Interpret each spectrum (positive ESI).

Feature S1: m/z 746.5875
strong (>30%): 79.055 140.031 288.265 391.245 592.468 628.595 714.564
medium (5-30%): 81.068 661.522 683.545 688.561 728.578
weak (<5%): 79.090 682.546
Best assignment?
Not annotated. It comes off at 686 s.

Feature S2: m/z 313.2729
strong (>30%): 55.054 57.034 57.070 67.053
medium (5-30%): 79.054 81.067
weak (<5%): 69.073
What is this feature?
Composition C19H37O3+; not identified further. Estimated probability 1.00. It comes off at 526 s.
Peaks:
  55.054 = C4H7+
  57.070 = C4H9+
  67.053 = C5H7+
  79.054 = C6H7+
Structure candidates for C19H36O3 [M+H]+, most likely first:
  Glycidyl Palmitate, CCCCCCCCCCCCCCCC(=O)OCC1CO1, p=0.09
  something else, p=0.91

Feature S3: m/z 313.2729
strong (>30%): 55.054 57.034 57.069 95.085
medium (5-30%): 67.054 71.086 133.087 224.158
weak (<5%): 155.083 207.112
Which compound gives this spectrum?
Composition C19H37O3+; not identified further. Estimated probability 0.99. It comes off at 546 s.
Peaks:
  55.054 = C4H7+
  57.034 = C3H5O+
  57.069 = C4H9+
  67.054 = C5H7+
  71.086 = C5H11+
  95.085 = C7H11+

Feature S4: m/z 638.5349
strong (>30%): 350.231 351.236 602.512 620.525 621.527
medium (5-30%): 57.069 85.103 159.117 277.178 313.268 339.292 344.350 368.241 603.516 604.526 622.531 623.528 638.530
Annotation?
C38H72NO6+; most likely C38H71NO6 as [M+H]+. No structure assigned. Estimated probability 0.84. It comes off at 563 s.
Peaks:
  57.069 = C4H9+
  277.178 = C17H25O3+
  344.350 = C21H46NO2+
  350.231 = C20H32NO4+
  368.241 = C20H34NO5+
  602.512 = C38H68NO4+
  603.516 = C38H69NO4+•
  620.525 = C38H70NO5+
  621.527 = C38H71NO5+•
  638.530 = C38H72NO6+ (precursor)

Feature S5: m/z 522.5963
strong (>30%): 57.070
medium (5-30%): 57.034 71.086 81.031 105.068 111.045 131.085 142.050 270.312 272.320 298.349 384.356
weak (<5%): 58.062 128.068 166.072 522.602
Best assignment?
Composition C36H76N+; not identified further. Estimated probability 0.95. It comes off at 568 s.
Peaks:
  57.070 = C4H9+
  71.086 = C5H11+

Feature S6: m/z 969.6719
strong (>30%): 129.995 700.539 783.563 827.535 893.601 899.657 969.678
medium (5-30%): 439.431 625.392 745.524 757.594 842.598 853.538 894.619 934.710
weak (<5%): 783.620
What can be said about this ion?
No annotation. It comes off at 721 s.

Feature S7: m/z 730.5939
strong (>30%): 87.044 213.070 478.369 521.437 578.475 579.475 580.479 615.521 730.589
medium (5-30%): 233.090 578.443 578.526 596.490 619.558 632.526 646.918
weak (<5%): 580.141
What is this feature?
No annotation. It comes off at 703 s.

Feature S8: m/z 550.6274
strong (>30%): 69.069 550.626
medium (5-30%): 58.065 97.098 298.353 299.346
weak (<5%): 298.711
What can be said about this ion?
Composition C38H80N+; not identified further. Estimated probability 0.97. It comes off at 627 s.
Peaks:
  58.065 = C3H8N+
  69.069 = C5H9+
  550.626 = C38H80N+ (precursor)

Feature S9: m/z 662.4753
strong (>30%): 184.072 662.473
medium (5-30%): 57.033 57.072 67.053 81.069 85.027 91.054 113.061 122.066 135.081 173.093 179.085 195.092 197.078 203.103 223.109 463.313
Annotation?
Lipid: PC 27:1 (C35H68NO8P, [M+H]+). It comes off at 575 s.
Peaks:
  57.033 = C3H5O+
  81.069 = C6H9+
  91.054 = C7H7+
  179.085 = C14H11+
  223.109 = C9H20O4P+
  463.313 = C24H48O6P+
  662.473 = C35H69NO8P+ (precursor)

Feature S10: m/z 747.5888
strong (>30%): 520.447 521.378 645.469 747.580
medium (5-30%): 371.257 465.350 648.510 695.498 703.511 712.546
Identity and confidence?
Not annotated. It comes off at 690 s.

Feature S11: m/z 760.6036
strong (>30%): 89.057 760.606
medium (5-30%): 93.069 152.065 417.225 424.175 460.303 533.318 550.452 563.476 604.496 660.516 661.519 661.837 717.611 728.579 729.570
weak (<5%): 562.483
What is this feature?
Not annotated. It comes off at 695 s.

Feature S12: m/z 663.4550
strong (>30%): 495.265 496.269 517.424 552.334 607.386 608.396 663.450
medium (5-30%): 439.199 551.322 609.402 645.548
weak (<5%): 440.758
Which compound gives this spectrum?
Level 3: C42H63O4P | [M+H]+ | Tris(2,4-di-tert-butylphenyl)phosphate or isomer | CC(C)(C)c1ccc(OP(=O)(Oc2ccc(C(C)(C)C)cc2C(C)(C)C)Oc2ccc(C(C)(C)C)cc2C(C)(C)C)c(C(C)(C)C)c1. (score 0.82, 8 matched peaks). It comes off at 718 s.
Peaks:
  439.199 = C26H32O4P+
  495.265 = C30H40O4P+
  496.269 = C30H41O4P+•
  552.334 = C34H49O4P+•
  607.386 = C38H56O4P+
  608.396 = C38H57O4P+•
  609.402 = C38H58O4P+
  663.450 = C42H64O4P+ (precursor)

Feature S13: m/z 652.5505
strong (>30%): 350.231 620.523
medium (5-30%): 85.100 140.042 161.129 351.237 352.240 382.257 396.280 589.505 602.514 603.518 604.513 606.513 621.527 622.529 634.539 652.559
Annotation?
C39H74NO6+; most likely C39H73NO6 as [M+H]+. No structure assigned. Estimated probability 0.74. It comes off at 617 s.
Peaks:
  85.100 = C6H13+
  350.231 = C20H32NO4+
  382.257 = C21H36NO5+
  589.505 = C37H67NO4+•
  602.514 = C38H68NO4+
  620.523 = C38H70NO5+
  634.539 = C39H72NO5+

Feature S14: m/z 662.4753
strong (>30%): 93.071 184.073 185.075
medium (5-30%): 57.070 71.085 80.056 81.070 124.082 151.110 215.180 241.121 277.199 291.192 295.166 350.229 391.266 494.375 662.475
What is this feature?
PC 27:1, C35H68NO8P, [M+H]+; phosphatidylcholine by its class-specific fragments. Only the total of carbons and double bonds is known. It comes off at 574 s.
Peaks:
  57.070 = C4H9+
  71.085 = C5H11+
  81.070 = C6H9+
  151.110 = C10H15O+
  241.121 = C16H17O2+
  277.199 = C14H29O5+
  295.166 = C13H28O5P+
  350.229 = C20H32NO4+
  494.375 = C33H50O3+•
  662.475 = C35H69NO8P+ (precursor)

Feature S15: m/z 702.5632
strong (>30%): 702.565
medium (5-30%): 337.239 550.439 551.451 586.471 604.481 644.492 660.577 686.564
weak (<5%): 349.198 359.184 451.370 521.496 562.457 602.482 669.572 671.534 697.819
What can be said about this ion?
Unassigned. It comes off at 651 s.

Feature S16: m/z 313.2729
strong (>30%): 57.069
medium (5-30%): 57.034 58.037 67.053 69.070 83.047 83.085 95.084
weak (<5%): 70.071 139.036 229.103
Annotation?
Composition C19H37O3+; not identified further. Estimated probability 1.00. It comes off at 526 s.
Peaks:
  57.069 = C4H9+
  69.070 = C5H9+
  83.085 = C6H11+

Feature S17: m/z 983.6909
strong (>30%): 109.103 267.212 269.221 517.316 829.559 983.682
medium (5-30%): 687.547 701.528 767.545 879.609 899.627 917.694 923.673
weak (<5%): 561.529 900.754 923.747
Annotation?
Not annotated. It comes off at 725 s.

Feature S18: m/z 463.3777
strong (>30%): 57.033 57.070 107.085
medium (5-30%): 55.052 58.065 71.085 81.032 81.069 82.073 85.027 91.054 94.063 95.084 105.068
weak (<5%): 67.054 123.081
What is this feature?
Composition C29H51O4+; not identified further. Estimated probability 0.93. It comes off at 547 s.
Peaks:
  57.033 = C3H5O+
  57.070 = C4H9+
  71.085 = C5H11+
  81.032 = C5H5O+
  81.069 = C6H9+
  91.054 = C7H7+
  107.085 = C8H11+

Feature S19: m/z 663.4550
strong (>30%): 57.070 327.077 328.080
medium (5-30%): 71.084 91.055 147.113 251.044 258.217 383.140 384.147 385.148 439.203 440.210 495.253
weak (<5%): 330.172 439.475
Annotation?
C42H64O4P+; most likely C42H63O4P as [M+H]+. No structure assigned. Estimated probability 0.94. It comes off at 720 s.
Peaks:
  57.070 = C4H9+
  71.084 = C5H11+
  383.140 = C22H24O4P+
  384.147 = C22H25O4P+•
  439.203 = C26H32O4P+
Structure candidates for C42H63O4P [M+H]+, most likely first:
  Tris(2,4-di-tert-butylphenyl)phosphate, CC(C)(C)c1ccc(OP(=O)(Oc2ccc(C(C)(C)C)cc2C(C)(C)C)Oc2ccc(C(C)(C)C)cc2C(C)(C)C)c(C(C)(C)C)c1, p=0.45
  tris[2-(2,4,4-trimethylpentan-2-yl)phenyl] phosphate, CC(C)(C)CC(C)(C)c1ccccc1OP(=O)(Oc1ccccc1C(C)(C)CC(C)(C)C)Oc1ccccc1C(C)(C)CC(C)(C)C, p=0.05
  something else, p=0.50

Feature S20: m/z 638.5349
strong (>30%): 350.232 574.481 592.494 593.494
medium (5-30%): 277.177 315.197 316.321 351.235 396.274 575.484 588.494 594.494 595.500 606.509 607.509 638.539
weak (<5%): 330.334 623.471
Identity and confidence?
Composition C38H72NO6+; not identified further. Estimated probability 0.93. It comes off at 595 s.
Peaks:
  277.177 = C17H25O3+
  316.321 = C19H42NO2+
  330.334 = C20H44NO2+
  350.232 = C20H32NO4+
  396.274 = C22H38NO5+
  574.481 = C36H64NO4+
  588.494 = C37H66NO4+
  592.494 = C36H66NO5+
  606.509 = C37H68NO5+
  638.539 = C38H72NO6+ (precursor)

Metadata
Organism or sample type: Tunicata
Acquired on: 6545 Q-TOF LC/MS
Preparation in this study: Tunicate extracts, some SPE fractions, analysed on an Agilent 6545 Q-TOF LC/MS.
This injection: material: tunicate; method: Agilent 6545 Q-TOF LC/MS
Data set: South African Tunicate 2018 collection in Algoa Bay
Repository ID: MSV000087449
